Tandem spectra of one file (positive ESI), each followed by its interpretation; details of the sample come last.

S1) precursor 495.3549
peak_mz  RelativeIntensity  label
241.1299  1.00
495.3549  0.98  C26H47N4O5+ precursor
477.3456  0.88
170.0928  0.75  C7H12N3O2+
197.1400  0.27  C9H17N4O+
478.3466  0.19
242.1318  0.14
126.1033  0.11
153.0641  0.09
180.1136  0.08  C9H14N3O+
224.1035  0.08
433.3543  0.08  C25H45N4O2+ loss of CH2O3
479.3535  0.07
126.0217  0.06
171.0930  0.06
Identity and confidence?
Likely formula C26H46N4O5 ([M+H]+, ion C26H47N4O5+). Observed at 284 s.
Ranked candidates for C26H46N4O5 [M+H]+: CCCCCCCCCCCCCC(O)CC(=O)NCCC(=O)NC(Cc1cncn1C)C(=O)O (in silico) 0.06; Cn1cncc1CC(NC(=O)CCNC(=O)CCCCCCCCCCCCCCCO)C(=O)O (in silico) 0.04; none of these 0.90

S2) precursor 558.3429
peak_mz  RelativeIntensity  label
504.3145  1.00  C29H46NO4S+ loss of 3 H2O
379.3006  0.36  C24H43OS+ loss of C5H9NO6
505.3162  0.36
126.0219  0.20  C2H8NO3S+
253.1942  0.15  C19H25+
213.1642  0.13  C16H21+
241.1950  0.11  C18H25+
227.1787  0.11  C17H23+
506.3161  0.11
145.1015  0.10  C11H13+
250.1103  0.10  C10H20NO4S+
165.0926  0.08
380.3039  0.08
255.2107  0.06  C19H27+
171.1165  0.06  C13H15+
159.1180  0.06
199.1489  0.06
502.3021  0.06
What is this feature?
Likely formula C29H51NO7S ([M+H]+, ion C29H52NO7S+). Observed at 302 s.
Ranked candidates for C29H51NO7S [M+H]+: CC(CCCC(C)C1CCC2C3C(O)CC4CC(O)CCC4(C)C3CC(O)C12C)C(=O)NCCS(=O)(=O)O 0.44; none of these 0.56

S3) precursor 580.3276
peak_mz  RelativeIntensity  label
148.0034  1.00
526.2947  0.80
544.3062  0.39
527.3002  0.26
562.3166  0.24  C29H49NNaO6S+ loss of H2O
580.3229  0.14  C29H51NNaO7S+ precursor
563.3193  0.12
545.3119  0.10
524.2847  0.09
525.2841  0.08  C26H46NaO7S+ loss of C3H5N
528.2941  0.07  C25H47NNaO7S+ loss of C4H4
542.2923  0.07
560.3010  0.06
578.2821  0.05
546.3088  0.05
507.3179  0.05
Annotation?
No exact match. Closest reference: a known compound, CC(CCC(O)C(C)C(=O)NCCS(=O)(=O)O)C1CCC2C3C(O)CC4CC(O)CCC4(C)C3CC(O)C12C ([M+Na]+ 596.3228), shifted by -15.9949 (-O). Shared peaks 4, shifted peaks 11. So [M+Na]+ of C29H51NO7S. Likely change: one oxygen fewer (a deoxy form). The formula is firmer than the structure. Observed at 305 s.

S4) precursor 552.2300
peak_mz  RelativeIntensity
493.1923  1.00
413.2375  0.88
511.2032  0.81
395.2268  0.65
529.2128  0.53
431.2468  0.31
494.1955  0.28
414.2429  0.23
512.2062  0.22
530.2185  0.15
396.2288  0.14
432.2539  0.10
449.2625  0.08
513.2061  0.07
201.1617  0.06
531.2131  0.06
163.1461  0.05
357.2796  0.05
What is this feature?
Unknown. Observed at 310 s.

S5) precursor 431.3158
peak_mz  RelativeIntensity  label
395.2934  1.00  C27H39O2+ loss of 2 H2O
145.1020  0.47
269.1896  0.45  C19H25O+ loss of C8H18O3
377.2875  0.43
396.2972  0.42
251.1792  0.34
287.1997  0.33  C19H27O2+ loss of C8H16O2
171.1152  0.33
413.3026  0.31  C27H41O3+ loss of H2O
143.0853  0.30  C11H11+
225.1653  0.30
169.1006  0.28  C13H13+
119.0853  0.27  C9H11+
133.0996  0.26
253.1975  0.26
235.1677  0.25  C15H23O2+ loss of C12H20O2
197.1316  0.25  C15H17+
313.2163  0.24  C21H29O2+ loss of C6H14O2
Best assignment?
The ion is C27H43O4+. Likely class: Steroids and steroid derivatives. Observed at 343 s.
Ranked candidates: CC(CCCC(C)C1CCC2C3C(O)CC4CC(O)C(O)CC4(C)C3CC(O)C12C)C(=O)O as [M+H-2H2O]+ 0.13; CC1=C(CCC(C)CO)OC2CC3C4CCC5CC(O)CCC5(C)C4CC(=O)C3(C)C12 as [M+H]+ 0.05; none of these 0.82

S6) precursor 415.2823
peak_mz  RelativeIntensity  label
415.2810  1.00  C24H40NaO4+ precursor
357.2785  0.58  C24H37O2+ loss of H3NaO2
413.2344  0.16
358.2834  0.11
95.0846  0.09  C7H11+
215.1792  0.09  C16H23+
395.2273  0.08
135.1158  0.08  C10H15+
221.1529  0.07  C14H21O2+ loss of C10H19NaO2
203.1801  0.06
189.1636  0.06  C14H21+
147.1185  0.05
121.1015  0.05  C9H13+
235.1732  0.05
275.1990  0.05  C18H27O2+ loss of C6H13NaO2
175.1481  0.04  C13H19+
201.1653  0.04
243.2073  0.04
What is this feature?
The ion is C24H40NaO4+. Observed at 355 s.

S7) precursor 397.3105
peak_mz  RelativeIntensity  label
397.3115  1.00  C27H41O2+ precursor
159.1169  0.38  C12H15+
145.1015  0.37  C11H13+
227.1785  0.31  C17H23+ loss of C10H18O2
213.1638  0.27  C16H21+ loss of C11H20O2
147.1165  0.24  C11H15+
107.0855  0.21  C8H11+
119.0848  0.21  C9H11+
93.0695  0.19  C7H9+
199.1492  0.18
303.2304  0.17  C20H31O2+ loss of C7H10
289.2170  0.17
133.1019  0.16
161.1322  0.15  C12H17+
255.2079  0.15
241.1997  0.15
215.1785  0.14  C16H23+ loss of C11H18O2
105.0701  0.14  C8H9+
What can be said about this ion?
The ion is C27H41O2+. May be an in-source fragment. Observed at 365 s.

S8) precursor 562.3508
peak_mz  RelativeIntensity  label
562.3502  1.00  C33H49NNaO5+ precursor
397.2711  0.11
188.0685  0.10  C9H11NNaO2+
544.3456  0.04
398.2742  0.03
166.0891  0.02
339.2655  0.02  C22H36NaO+
415.2950  0.02  C28H40NaO+ loss of C5H9NO4
491.2993  0.02  C29H42NNaO4+•
545.3349  0.01
504.3466  0.01  C33H46NO3+ loss of H3NaO2
473.2969  0.01
559.3890  0.01
Which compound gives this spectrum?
Phe-DCA, CC(CCC(=O)NC(Cc1ccccc1)C(=O)O)C1CCC2C3CCC4CC(O)CCC4(C)C3CC(O)C12C or a close isomer (C33H49NO5, [M+Na]+). Observed at 376 s.
Ranked candidates for C33H49NO5 [M+Na]+: Phe-DCA, CC(CCC(=O)NC(Cc1ccccc1)C(=O)O)C1CCC2C3CCC4CC(O)CCC4(C)C3CC(O)C12C 0.21; CC(CCC(=O)NC(Cc1ccccc1)C(=O)O)C1CCC2C3C(O)CC4CCCCC4(C)C3CC(O)C12C (in silico) 0.03; none of these 0.76

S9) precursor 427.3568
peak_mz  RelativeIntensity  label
165.0908  1.00  C10H13O2+
166.0938  0.20
149.0950  0.17  C10H13O+
177.0924  0.13
205.1223  0.10  C13H17O2+
163.1132  0.07
161.0936  0.07
203.1067  0.06  C13H15O2+
187.1106  0.05  C13H15O+
135.0797  0.05  C9H11O+
231.1384  0.05  C15H19O2+ loss of C14H28
191.1069  0.04  C12H15O2+
192.1111  0.04
175.1103  0.04  C12H15O+
245.1490  0.04
Identity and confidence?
The ion is C29H47O2+. Observed at 493 s.
Ranked candidates for C29H46O2 [M+H]+: CC(C)=CCCC(C)=CCCC(C)CCCC1(C)CCc2c(C)c(O)c(C)c(C)c2O1 0.48; none of these 0.52

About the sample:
Species: Acinonyx jubatus
Mass spectrometer: maXis
Preparation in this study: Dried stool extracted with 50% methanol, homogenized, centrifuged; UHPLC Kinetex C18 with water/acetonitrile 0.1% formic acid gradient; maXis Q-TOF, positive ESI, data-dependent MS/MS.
Material: feces
Health: healthy
Project: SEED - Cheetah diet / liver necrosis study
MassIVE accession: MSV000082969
